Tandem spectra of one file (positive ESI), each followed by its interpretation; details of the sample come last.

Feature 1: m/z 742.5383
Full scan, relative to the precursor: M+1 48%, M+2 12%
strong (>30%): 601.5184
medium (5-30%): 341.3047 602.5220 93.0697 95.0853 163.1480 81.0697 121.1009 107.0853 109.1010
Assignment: phosphatidylethanolamine; PE 36:3; C41H76NO8P; [M+H]+. Retention 802 s. Energy setting: 30.
Fragment ions: 81.0697 C6H9+; 93.0697 C7H9+; 95.0853 C7H11+; 107.0853 C8H11+; 109.1010 C8H13+; 121.1009 C9H13+; 163.1480 C12H19+; 341.3047 C21H41O3+; 601.5184 C39H69O4+

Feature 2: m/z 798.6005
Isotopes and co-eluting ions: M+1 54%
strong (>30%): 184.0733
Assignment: Ion formula probably C45H85NO8P+. Retention 803 s. Energy setting: 30.
Fragment ions: 184.0733 C5H15NO4P+

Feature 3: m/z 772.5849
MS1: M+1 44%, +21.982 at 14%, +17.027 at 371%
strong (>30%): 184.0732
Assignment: The ion is C43H83NO8P+. Class: Glycerophospholipids. (p = 1.00). Retention 803 s. Energy setting: 30.
Fragment ions: 184.0732 C5H15NO4P+

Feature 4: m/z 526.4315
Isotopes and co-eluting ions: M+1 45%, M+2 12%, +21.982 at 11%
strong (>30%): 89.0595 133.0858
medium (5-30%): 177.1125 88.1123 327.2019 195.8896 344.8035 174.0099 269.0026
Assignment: The ion is C27H60NO8+. (p = 0.99). Retention 803 s. Energy setting: 30.

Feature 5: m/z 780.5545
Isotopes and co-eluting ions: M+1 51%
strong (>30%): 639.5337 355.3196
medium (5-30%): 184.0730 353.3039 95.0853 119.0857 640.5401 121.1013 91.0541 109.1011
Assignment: The ion is C44H79NO8P+. (p = 1.00). Retention 803 s. Energy setting: 30.
Fragment ions: 91.0541 C7H7+; 95.0853 C7H11+; 109.1011 C8H13+; 119.0857 C9H11+; 121.1013 C9H13+; 184.0730 C5H15NO4P+; 353.3039 C22H41O3+; 355.3196 C22H43O3+; 639.5337 C42H71O4+; 640.5401 C38H75NO4P+

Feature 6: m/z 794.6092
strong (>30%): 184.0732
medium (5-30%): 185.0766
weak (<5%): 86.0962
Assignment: C46H85NO7P+; most likely C46H84NO7P as [M+H]+. No structure assigned. (p = 0.96). Retention 803 s. Energy setting: 30.
Fragment ions: 184.0732 C5H15NO4P+

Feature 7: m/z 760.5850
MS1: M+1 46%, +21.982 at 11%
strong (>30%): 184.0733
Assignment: C42H83NO8P+; most likely C42H82NO8P as [M+H]+. No structure assigned. (p = 0.94). Retention 804 s. Energy setting: 30.
Fragment ions: 184.0733 C5H15NO4P+

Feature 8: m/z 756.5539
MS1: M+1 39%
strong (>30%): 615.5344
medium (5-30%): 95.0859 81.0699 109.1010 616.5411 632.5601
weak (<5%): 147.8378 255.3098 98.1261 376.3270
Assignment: Lipid: PE 37:3 (C42H78NO8P, [M+H]+). Retention 804 s. Energy setting: 30.
Fragment ions: 81.0699 C6H9+; 95.0859 C7H11+; 109.1010 C8H13+; 615.5344 C40H71O4+; 616.5411 C36H75NO4P+; 632.5601 C40H74NO4+

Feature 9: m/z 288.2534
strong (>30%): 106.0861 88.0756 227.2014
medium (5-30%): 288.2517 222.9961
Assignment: [M+H]+ of C16H33NO3: Lauryl diethanolamide, CCCCCCCCCCCC(=O)N(CCO)CCO, or an isomer much like it. Class: Fatty Acyls. (p = 0.99). Retention 804 s. Energy setting: 30.
Structure candidates for C16H33NO3 [M+H]+, most likely first: Lauryl diethanolamide, CCCCCCCCCCCC(=O)N(CCO)CCO 16%; none of these 84%
Fragment ions: 88.0756 C4H10NO+; 106.0861 C4H12NO2+; 288.2517 precursor

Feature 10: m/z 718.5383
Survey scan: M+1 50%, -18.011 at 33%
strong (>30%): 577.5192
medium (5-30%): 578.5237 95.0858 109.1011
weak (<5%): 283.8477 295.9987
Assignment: [M+H]+ of PE 34:1, C39H76NO8P (rule-based lipid annotation). Retention 805 s. Energy setting: 30.
Fragment ions: 95.0858 C7H11+; 109.1011 C8H13+; 577.5192 C37H69O4+

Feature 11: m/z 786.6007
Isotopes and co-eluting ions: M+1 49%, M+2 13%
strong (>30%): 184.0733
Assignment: The ion is C44H85NO8P+. Class: Glycerophospholipids. (p = 1.00). Retention 806 s. Energy setting: 30.
Fragment ions: 184.0733 C5H15NO4P+

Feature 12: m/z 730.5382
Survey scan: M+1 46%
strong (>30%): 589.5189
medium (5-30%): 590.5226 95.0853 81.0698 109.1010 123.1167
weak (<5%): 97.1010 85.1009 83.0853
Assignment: Lipid: PE 35:2 (C40H76NO8P, [M+H]+). Retention 806 s. Energy setting: 30.
Fragment ions: 81.0698 C6H9+; 95.0853 C7H11+; 97.1010 C7H13+; 109.1010 C8H13+; 123.1167 C9H15+; 589.5189 C38H69O4+

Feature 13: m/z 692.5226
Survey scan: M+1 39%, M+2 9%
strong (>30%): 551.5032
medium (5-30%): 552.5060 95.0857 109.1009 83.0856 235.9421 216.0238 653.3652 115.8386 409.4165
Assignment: Fragments are those of a phosphatidylethanolamine. Mass fits PE 32:0, C37H74NO8P, as [M+H]+. Retention 806 s. Energy setting: 30.
Fragment ions: 83.0856 C6H11+; 95.0857 C7H11+; 109.1009 C8H13+; 551.5032 C35H67O4+

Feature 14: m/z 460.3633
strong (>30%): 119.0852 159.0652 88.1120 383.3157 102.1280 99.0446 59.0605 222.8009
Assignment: The ion is C25H50NO6+. (p = 0.96). Retention 806 s. Energy setting: 30.
Fragment ions: 99.0446 C5H7O2+; 119.0852 C9H11+; 159.0652 C7H11O4+; 383.3157 C23H43O4+ (loss of C2H7NO2)

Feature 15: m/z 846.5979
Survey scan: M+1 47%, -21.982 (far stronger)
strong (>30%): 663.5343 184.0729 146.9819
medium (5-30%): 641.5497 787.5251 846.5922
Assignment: Ion formula probably C47H86NNaO8P+. Retention 806 s. Energy setting: 30.
Fragment ions: 146.9819 C2H5NaO4P+; 641.5497 C42H73O4+; 663.5343 C44H71O4+; 787.5251 C44H77NaO8P+ (loss of C3H9N); 846.5922 precursor

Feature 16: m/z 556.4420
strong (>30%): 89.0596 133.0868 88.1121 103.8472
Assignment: The ion is C28H62NO9+. (p = 0.95). Retention 807 s. Energy setting: 30.
Fragment ions: 89.0596 C4H9O2+

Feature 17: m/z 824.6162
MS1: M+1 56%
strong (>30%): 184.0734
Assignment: C47H87NO8P+; most likely C47H86NO8P as [M+H]+. No structure assigned. (p = 0.99). Retention 807 s. Energy setting: 30.
Fragment ions: 184.0734 C5H15NO4P+

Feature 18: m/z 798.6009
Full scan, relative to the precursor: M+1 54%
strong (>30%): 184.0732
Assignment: Ion formula probably C45H85NO8P+. Retention 809 s. Energy setting: 30.
Fragment ions: 184.0732 C5H15NO4P+

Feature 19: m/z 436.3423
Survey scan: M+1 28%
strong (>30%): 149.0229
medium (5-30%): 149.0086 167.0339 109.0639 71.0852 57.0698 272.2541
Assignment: C26H46NO4+; most likely C26H42O4 as [M+NH4]+. No structure assigned. (p = 0.91). Retention 809 s. Energy setting: 30.
Structure candidates for C26H42O4 [M+NH4]+, most likely first: Dinonyl phthalate, CCCCCCCCCOC(=O)c1ccccc1C(=O)OCCCCCCCCC 11%; Octyl decyl phthalate, CCCCCCCCCCOC(=O)c1ccccc1C(=O)OCCCCCCCC 5%; 1-O-heptyl 2-O-undecyl benzene-1,2-dicarboxylate, CCCCCCCCCCCOC(=O)c1ccccc1C(=O)OCCCCCCC 4%; bis(2-ethylheptyl) benzene-1,2-dicarboxylate, CCCCCC(CC)COC(=O)c1ccccc1C(=O)OCC(CC)CCCCC 3%; none of these 77%
Fragment ions: 57.0698 C4H9+; 71.0852 C5H11+; 109.0639 C7H9O+; 149.0229 C8H5O3+; 167.0339 C8H7O4+

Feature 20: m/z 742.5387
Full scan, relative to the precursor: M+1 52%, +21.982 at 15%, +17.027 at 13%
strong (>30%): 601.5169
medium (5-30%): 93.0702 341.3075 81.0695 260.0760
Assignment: PE 36:3, C41H76NO8P, [M+H]+; phosphatidylethanolamine by its class-specific fragments. Retention 809 s. Energy setting: 30.
Fragment ions: 81.0695 C6H9+; 93.0702 C7H9+; 341.3075 C24H39N+•; 601.5169 C39H69O4+

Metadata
Sample origin: Caenorhabditis elegans
Mass spectrometer: Thermo Orbitrap ID-X Tribrid
Sample metadata: genotype: osm-8(dr170) ptr-23(dr180) double mutant; material: whole worms (day 1 adults); method: positive mode lipidomics, C18; medium: NGM plates with OP50, 51 mM NaCl; time: day 1 adult; sample source: C.Elegans tissue
Data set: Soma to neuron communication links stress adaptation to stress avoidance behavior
